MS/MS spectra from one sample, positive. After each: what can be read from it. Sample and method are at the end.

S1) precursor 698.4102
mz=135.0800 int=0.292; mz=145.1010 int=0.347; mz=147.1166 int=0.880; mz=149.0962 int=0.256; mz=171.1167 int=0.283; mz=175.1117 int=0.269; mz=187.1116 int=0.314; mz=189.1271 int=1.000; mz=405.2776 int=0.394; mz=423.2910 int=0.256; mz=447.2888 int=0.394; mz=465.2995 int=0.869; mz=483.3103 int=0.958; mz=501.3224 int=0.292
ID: Composition C36H60NO12+; not identified further. Confidence 0.99. Eluted at 181 s.
Annotated peaks: 135.0800 = C9H11O+; 145.1010 = C11H13+; 147.1166 = C11H15+; 149.0962 = C10H13O+; 171.1167 = C13H15+; 175.1117 = C12H15O+; 187.1116 = C13H15O+; 189.1271 = C13H17O+

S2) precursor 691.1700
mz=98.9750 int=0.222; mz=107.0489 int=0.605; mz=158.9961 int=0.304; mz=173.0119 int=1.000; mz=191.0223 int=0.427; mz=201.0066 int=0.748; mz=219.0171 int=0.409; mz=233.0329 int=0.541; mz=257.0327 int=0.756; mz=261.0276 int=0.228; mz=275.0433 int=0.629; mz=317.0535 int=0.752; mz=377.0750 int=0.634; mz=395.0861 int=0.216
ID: Unknown. Eluted at 124 s.

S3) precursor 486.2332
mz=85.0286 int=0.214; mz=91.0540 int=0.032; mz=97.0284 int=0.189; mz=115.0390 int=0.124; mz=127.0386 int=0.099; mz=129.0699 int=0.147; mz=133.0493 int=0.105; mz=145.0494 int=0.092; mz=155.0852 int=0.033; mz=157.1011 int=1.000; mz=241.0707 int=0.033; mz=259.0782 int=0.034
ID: Likely formula C23H32O10 ([M+NH4]+, ion C23H36NO10+). Confidence 0.95. Eluted at 179 s.
Annotated peaks: 85.0286 = C4H5O2+; 97.0284 = C5H5O2+; 115.0390 = C5H7O3+; 127.0386 = C6H7O3+; 129.0699 = C10H9+; 133.0493 = C5H9O4+; 145.0494 = C6H9O4+; 157.1011 = C12H13+

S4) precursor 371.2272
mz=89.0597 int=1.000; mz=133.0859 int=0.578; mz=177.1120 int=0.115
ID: [M+H]+ of C16H34O9: Octaethylene glycol, OCCOCCOCCOCCOCCOCCOCCOCCO. Class: Organooxygen compounds. Confidence 0.92. Eluted at 118 s.
Possible structures for C16H34O9 [M+H]+ (probability): Octaethylene glycol, OCCOCCOCCOCCOCCOCCOCCOCCO: 0.92; none of these: 0.08
Annotated peaks: 89.0597 = C4H9O2+ from *CCOCCO; 133.0859 = C6H13O3+ from *CCOCCOCCO; 177.1120 = C8H17O4+ from *CCOCCOCCOCCO

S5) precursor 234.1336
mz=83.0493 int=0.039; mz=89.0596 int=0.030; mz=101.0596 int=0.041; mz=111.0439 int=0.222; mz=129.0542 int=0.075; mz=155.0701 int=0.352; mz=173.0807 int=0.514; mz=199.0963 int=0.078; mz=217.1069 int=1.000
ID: Composition C10H20NO5+; not identified further. Confidence 1.00. Eluted at 139 s.
Annotated peaks: 101.0596 = C5H9O2+; 111.0439 = C6H7O2+; 129.0542 = C6H9O3+; 155.0701 = C8H11O3+ (C2H9NO2 lost); 173.0807 = C8H13O4+ (C2H7NO lost); 199.0963 = C10H15O4+ (H2O + NH3 lost); 217.1069 = C10H17O5+ (NH3 lost)

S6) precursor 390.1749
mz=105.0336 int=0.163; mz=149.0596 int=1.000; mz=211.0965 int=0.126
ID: Likely formula C17H24O9 ([M+NH4]+, ion C17H28NO9+). Confidence 1.00. Eluted at 152 s.
Possible structures for C17H24O9 [M+NH4]+ (probability): O=C(OCCOCCOC1OC(CO)C(O)C(O)C1O)c1ccccc1 (in silico): 0.22; none of these: 0.78
Annotated peaks: 105.0336 = C7H5O+; 149.0596 = C9H9O2+; 211.0965 = C11H15O4+

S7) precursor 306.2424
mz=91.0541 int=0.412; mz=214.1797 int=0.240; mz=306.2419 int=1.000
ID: Composition C19H32NO2+; not identified further. Confidence 1.00. Eluted at 197 s.
Annotated peaks: 91.0541 = C7H7+; 214.1797 = C12H24NO2+ (C7H8 lost); 306.2419 = precursor

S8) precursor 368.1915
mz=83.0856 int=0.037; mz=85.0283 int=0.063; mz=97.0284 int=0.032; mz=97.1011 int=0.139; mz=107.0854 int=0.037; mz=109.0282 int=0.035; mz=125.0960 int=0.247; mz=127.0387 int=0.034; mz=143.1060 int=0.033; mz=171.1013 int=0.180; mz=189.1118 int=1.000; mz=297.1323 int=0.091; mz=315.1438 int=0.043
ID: Likely formula C15H26O9 ([M+NH4]+, ion C15H30NO9+). Confidence 0.99. Eluted at 137 s.
Possible structures for C15H26O9 [M+NH4]+ (probability): AzAG, O=C(O)CCCCCCCC(=O)OC1OC(CO)C(O)C(O)C1O: 0.18; none of these: 0.82
Annotated peaks: 85.0283 = C4H5O2+; 97.1011 = C7H13+; 125.0960 = C8H13O+; 171.1013 = C9H15O3+; 189.1118 = C9H17O4+; 297.1323 = C15H21O6+ (H9NO3 lost); 315.1438 = C15H23O7+ (2 H2O + NH3 lost)

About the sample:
Species: Cucumis melo
Mass spectrometer: Q Exactive
Preparation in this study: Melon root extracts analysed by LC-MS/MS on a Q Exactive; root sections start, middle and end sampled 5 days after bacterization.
Sample metadata: genotype: FZB42 bmyA fen double mutant; time: 5 days; treatment: Bacillus velezensis FZB42; material: root, middle section
Data set: bacterized roots
Accession: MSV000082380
